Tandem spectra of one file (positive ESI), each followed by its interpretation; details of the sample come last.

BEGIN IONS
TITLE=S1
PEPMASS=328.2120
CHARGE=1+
93.070 105 C7H9+
99.044 999 C5H7O2+
311.186 106 C17H27O5+
END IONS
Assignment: Ion C17H30NO5+, likely [M+NH4]+ of C17H26O5; structure open. Likely class: Carboxylic acids and derivatives. tR 588 s.

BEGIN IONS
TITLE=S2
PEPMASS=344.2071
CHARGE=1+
79.054 486 C6H7+
81.070 478 C6H9+
83.049 999 C5H7O+
85.065 388 C5H9O+
93.070 278 C7H9+
95.049 206 C6H7O+
95.086 334 C7H11+
97.065 208 C6H9O+
99.044 938 C5H7O2+
107.086 218 C8H11+
109.065 275 C7H9O+
109.101 218 C8H13+
111.081 196 C7H11O+
121.101 212
123.081 254
125.060 189 C7H9O2+
125.096 171 C8H13O+
133.101 170
137.096 201 C9H13O+
141.127 172 C9H17O+
151.112 199 C10H15O+
153.091 173 C9H13O2+
155.107 198 C9H15O2+
165.091 282 C10H13O2+
183.102 310 C10H15O3+
291.196 198
295.191 216
327.179 191
END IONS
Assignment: Ion C17H30NO6+, likely [M+NH4]+ of C17H26O6; structure open. tR 581 s.

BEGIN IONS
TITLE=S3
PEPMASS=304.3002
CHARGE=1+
85.101 22 C6H13+
91.054 527 C7H7+
136.112 466 C9H14N+
212.237 119 C14H30N+
304.301 999 C21H38N+ precursor
END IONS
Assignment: Ion formula C21H38N+; adduct and structure open. Likely class: Benzene and substituted derivatives. tR 582 s.

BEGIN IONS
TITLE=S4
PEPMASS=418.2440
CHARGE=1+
83.049 50 C5H7O+
101.060 196 C5H9O2+
111.044 405 C6H7O2+
129.055 539 C6H9O3+
147.065 343 C6H11O4+
183.102 263 C10H15O3+
201.112 999 C10H17O4+
255.159 60 C14H23O4+
325.030 89
329.160 110 C16H25O7+
401.217 339 C20H33O8+
END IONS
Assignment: Ion formula C20H36NO8+; adduct and structure open. tR 582 s.

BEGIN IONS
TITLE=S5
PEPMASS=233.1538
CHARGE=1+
81.070 53 C6H9+
91.054 104 C7H7+
105.070 102 C8H9+
107.086 54 C8H11+
109.065 68 C7H9O+
119.086 76 C9H11+
123.081 59
131.086 86 C10H11+
133.101 139
135.081 87
145.101 116 C11H13+
147.081 111 C10H11O+
147.117 64 C11H15+
149.096 52
157.102 98 C12H13+
159.117 146 C12H15+
161.096 379 C11H13O+
171.117 131 C13H15+
173.096 60 C12H13O+
173.133 154 C13H17+
175.112 151 C12H15O+
177.127 66 C12H17O+
187.148 126 C14H19+
189.128 999 C13H17O+
191.143 156 C13H19O+
197.133 59 C15H17+
215.143 195 C15H19O+
233.154 534 C15H21O2+ precursor
END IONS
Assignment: Ion formula C15H21O2+; adduct and structure open. tR 581 s.

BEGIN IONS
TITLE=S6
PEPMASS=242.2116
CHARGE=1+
79.054 91 C6H7+
81.070 558 C6H9+
83.086 412 C6H11+
93.070 141 C7H9+
95.086 999 C7H11+
97.065 75 C6H9O+
97.101 657 C7H13+
105.070 86 C8H9+
107.086 190 C8H11+
109.101 668 C8H13+
111.081 112 C7H11O+
111.117 171 C8H15+
119.086 171 C9H11+
121.101 173
123.081 70
123.117 373 C9H15+
125.096 164 C8H13O+
133.101 301
135.117 66
137.096 112
147.117 202 C11H15+
151.112 119
161.133 102 C12H17+
165.164 103 C12H21+
189.164 822 C14H21+
207.175 431 C14H23O+
225.185 120 C14H25O2+
242.211 286 C14H28NO2+ precursor
END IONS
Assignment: Ion formula C14H28NO2+; adduct and structure open. tR 593 s.

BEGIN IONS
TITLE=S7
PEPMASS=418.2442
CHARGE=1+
83.049 49 C5H7O+
101.060 188 C5H9O2+
111.044 380 C6H7O2+
129.055 489 C6H9O3+
147.065 317 C6H11O4+
153.091 79 C9H13O2+
165.091 47 C10H13O2+
183.102 261 C10H15O3+
201.112 999 C10H17O4+
255.159 62 C14H23O4+
329.160 95 C16H25O7+
401.218 454 C20H33O8+
END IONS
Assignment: Ion formula C20H36NO8+; adduct and structure open. tR 589 s.

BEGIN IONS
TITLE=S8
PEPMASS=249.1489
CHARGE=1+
81.070 226 C6H9+
91.054 205 C7H7+
93.070 251 C7H9+
95.086 237 C7H11+
105.070 257 C8H9+
107.086 471 C8H11+
119.086 450 C9H11+
121.101 999
125.096 204 C8H13O+
129.070 287 C10H9+
131.086 228 C10H11+
133.101 537
145.101 338 C11H13+
147.117 366 C11H15+
157.101 358 C12H13+
163.112 209 C11H15O+
171.117 269 C13H15+
173.133 959 C13H17+
175.112 205 C12H15O+
175.148 357 C13H19+
189.128 596 C13H17O+
189.164 326
191.143 418 C13H19O+
203.143 281 C14H19O+
213.164 269
231.139 313 C15H19O2+
231.174 533
249.149 657 C15H21O3+ precursor
END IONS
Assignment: Ion formula C15H21O3+; adduct and structure open. tR 586 s.

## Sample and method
Source given for the study: environmental samples
Mass spectrometer: Q Exactive
Study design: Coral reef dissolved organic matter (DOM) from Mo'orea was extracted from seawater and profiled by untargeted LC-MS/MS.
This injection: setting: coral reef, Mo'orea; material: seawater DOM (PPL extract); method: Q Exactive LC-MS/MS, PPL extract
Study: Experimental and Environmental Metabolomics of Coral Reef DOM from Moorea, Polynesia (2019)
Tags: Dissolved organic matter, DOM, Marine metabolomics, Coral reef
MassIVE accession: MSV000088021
